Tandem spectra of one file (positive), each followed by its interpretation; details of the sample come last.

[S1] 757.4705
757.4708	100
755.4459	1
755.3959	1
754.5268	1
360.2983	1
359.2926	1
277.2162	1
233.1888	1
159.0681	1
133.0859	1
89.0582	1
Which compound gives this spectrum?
Likely formula C38H70O13 ([M+Na]+, ion C38H70NaO13+). This ion alone may not settle the call. Estimated probability 0.93. Retention time: 409 s.
Peak assignments: 133.0859 C6H13O3+ | 233.1888 C16H25O+ | 277.2162 C18H29O2+ | 757.4708 precursor

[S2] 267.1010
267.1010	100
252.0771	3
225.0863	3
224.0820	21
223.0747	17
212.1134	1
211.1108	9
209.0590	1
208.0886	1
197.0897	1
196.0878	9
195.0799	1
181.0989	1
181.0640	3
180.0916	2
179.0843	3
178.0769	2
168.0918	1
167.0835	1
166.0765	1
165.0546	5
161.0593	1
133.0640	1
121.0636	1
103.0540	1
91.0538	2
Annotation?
[M+H]+ of C17H14O3. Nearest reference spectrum 5-Methyl-7-methoxyisoflavone, COc1cc(C)c2c(=O)c(-c3ccccc3)coc2c1; the fit is partial, so an isomer is as likely. Compound class: Phenylpropanoids and polyketides > Isoflavonoids. Retention time: 368 s.
Peak assignments: 91.0538 C7H7+ | 103.0540 C8H7+ | 121.0636 C8H9O+ | 133.0640 C9H9O+ | 165.0546 C9H9O3+ | 179.0843 C14H11+ (C3H4O3 lost) | 181.0640 C13H9O+ (C4H6O2 lost) | 195.0799 C14H11O+ (C3H4O2 lost) | 196.0878 C14H12O+• | 209.0590 C14H9O2+ (C3H6O lost) | 211.1108 C15H15O+ (C2O2 lost) | 223.0747 C15H11O2+ (C2H4O lost) | 224.0820 C15H12O2+• | 252.0771 C16H12O3+• | 267.1010 precursor

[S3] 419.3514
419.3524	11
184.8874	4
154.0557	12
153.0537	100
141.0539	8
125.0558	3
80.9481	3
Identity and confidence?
Likely formula C27H46O3 ([M+H]+, ion C27H47O3+). Estimated probability 0.91. Retention time: 587 s.
Peak assignments: 141.0539 C7H9O3+ | 153.0537 C8H9O3+ | 419.3524 precursor
Candidates for C27H46O3 [M+H]+, with the chance of each: CCCCCCCCCCCCCCCCCCCCC1=CC(=O)C=C(OC)C1=O (in silico) 8% | COc1c(O)cc(O)cc1CCC(C)CCCC(C)CCCC(C)CCC=C(C)C 4% | not listed 88%

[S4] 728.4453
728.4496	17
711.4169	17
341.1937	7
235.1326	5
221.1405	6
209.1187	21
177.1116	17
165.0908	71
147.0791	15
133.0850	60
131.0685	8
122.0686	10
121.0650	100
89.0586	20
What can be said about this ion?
The ion is C34H66NO15+. Class: Phenol ethers. Estimated probability 0.96. Retention time: 282 s.
Peak assignments: 89.0586 C4H9O2+ | 121.0650 C8H9O+ | 133.0850 C6H13O3+ | 147.0791 C10H11O+ | 165.0908 C10H13O2+ | 177.1116 C8H17O4+ | 209.1187 C15H15N+• | 235.1326 C14H19O3+ | 341.1937 C18H29O6+ | 711.4169 C34H63O15+ (NH3 lost)

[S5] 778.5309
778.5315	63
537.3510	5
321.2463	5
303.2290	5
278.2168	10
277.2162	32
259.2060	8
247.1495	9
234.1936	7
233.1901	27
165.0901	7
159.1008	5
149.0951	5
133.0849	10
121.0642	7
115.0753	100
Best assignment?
Likely formula C40H72O13 ([M+NH4]+, ion C40H76NO13+). Estimated probability 0.97. Retention time: 455 s.
Peak assignments: 115.0753 C6H11O2+ | 121.0642 C8H9O+ | 133.0849 C6H13O3+ | 149.0951 C10H13O+ | 159.1008 C8H15O3+ | 165.0901 C10H13O2+ | 233.1901 C16H25O+ | 259.2060 C18H27O+ | 277.2162 C18H29O2+ | 778.5315 precursor
Candidates for C40H72O13 [M+NH4]+, with the chance of each: CCCCCCCCc1ccc(OCCOCCOCCOCCOCCOCCOCCOCCOCCOCCOCCOC(=O)CCC)cc1 48% | CCCC(=O)OCCOCCOCCOCCOCCOCCOCCOCCOCCOCCOCCOc1ccc(C(C)(C)CC(C)(C)C)cc1 (in silico) 5% | not listed 47%

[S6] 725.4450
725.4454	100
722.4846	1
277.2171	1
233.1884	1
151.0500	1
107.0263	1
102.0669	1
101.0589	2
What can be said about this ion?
Likely formula C37H66O12 ([M+Na]+, ion C37H66NaO12+). This ion alone may not settle the call. Estimated probability 0.92. Retention time: 443 s.
Peak assignments: 101.0589 C5H9O2+ | 233.1884 C16H25O+ | 725.4454 precursor

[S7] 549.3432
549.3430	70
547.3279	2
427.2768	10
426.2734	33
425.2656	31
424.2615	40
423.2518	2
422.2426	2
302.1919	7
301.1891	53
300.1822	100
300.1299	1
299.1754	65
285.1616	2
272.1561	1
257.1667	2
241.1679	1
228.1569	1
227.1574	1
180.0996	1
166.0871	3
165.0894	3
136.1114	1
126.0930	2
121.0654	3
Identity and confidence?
Likely formula C32H44N4O4 ([M+H]+, ion C32H45N4O4+). Class: Tetrapyrroles and derivatives. Estimated probability 0.95. Retention time: 274 s.
Peak assignments: 299.1754 C18H23N2O2+ | 300.1822 C18H24N2O2+• | 301.1891 C18H25N2O2+ | 424.2615 C30H34NO+ | 426.2734 C25H36N3O3+ | 549.3430 precursor

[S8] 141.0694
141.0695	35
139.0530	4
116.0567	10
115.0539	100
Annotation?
The ion is C11H9+. Estimated probability 1.00. Retention time: 300 s.
Peak assignments: 115.0539 C9H7+ (C2H2 lost) | 141.0695 precursor

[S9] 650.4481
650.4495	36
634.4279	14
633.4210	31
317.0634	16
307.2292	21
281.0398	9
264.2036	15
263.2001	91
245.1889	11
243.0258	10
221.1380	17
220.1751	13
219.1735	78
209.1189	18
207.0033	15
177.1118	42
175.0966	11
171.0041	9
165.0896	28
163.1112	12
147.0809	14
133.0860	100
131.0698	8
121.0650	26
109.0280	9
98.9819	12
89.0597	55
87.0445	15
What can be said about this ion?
The ion is C33H64NO11+. Class: Benzene and substituted derivatives. Estimated probability 0.97. Retention time: 386 s.
Peak assignments: 87.0445 C4H7O2+ | 89.0597 C4H9O2+ | 109.0280 C6H5O2+ | 121.0650 C8H9O+ | 131.0698 C6H11O3+ | 133.0860 C6H13O3+ | 147.0809 C10H11O+ | 163.1112 C11H15O+ | 165.0896 C10H13O2+ | 175.0966 C8H15O4+ | 177.1118 C8H17O4+ | 209.1189 C15H15N+• | 219.1735 C15H23O+ | 221.1380 C10H21O5+ | 245.1889 C17H25O+ | 263.2001 C17H27O2+ | 307.2292 C22H29N+• | 633.4210 C33H61O11+ (NH3 lost) | 650.4495 precursor

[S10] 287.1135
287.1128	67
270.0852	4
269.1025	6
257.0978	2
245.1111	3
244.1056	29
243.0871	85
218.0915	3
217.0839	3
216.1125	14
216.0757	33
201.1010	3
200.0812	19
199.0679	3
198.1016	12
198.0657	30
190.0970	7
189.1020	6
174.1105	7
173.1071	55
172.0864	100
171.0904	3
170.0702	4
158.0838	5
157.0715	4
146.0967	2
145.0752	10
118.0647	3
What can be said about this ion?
The ion is C14H15N4O3+. Class: Pteridines and derivatives. Estimated probability 1.00. Retention time: 181 s.
Peak assignments: 145.0752 C9H9N2+ | 170.0702 C10H8N3+ | 172.0864 C10H10N3+ | 173.1071 C11H13N2+ | 189.1020 C11H13N2O+ (C3H2N2O2 lost) | 190.0970 C10H12N3O+ (C4H3NO2 lost) | 198.0657 C11H8N3O+ (C3H7NO2 lost) | 198.1016 C12H12N3+ (C2H3NO3 lost) | 200.0812 C11H10N3O+ (C3H5NO2 lost) | 216.0757 C11H10N3O2+ (C3H5NO lost) | 216.1125 C12H14N3O+ (C2HNO2 lost) | 243.0871 C12H11N4O2+ (C2H4O lost) | 269.1025 C14H13N4O2+ (H2O lost) | 287.1128 precursor

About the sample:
Organism: Homo sapiens
Acquired on: maXis
Preparation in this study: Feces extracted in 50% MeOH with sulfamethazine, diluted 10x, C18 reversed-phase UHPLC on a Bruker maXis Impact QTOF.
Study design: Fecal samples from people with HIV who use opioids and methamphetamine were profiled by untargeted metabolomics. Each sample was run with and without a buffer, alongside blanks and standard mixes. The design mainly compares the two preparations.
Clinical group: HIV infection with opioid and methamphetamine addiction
Method: C18 RP-UHPLC, Bruker maXis Impact
Material: feces
Treatment: with buffer
Extract: 50% methanol
Study: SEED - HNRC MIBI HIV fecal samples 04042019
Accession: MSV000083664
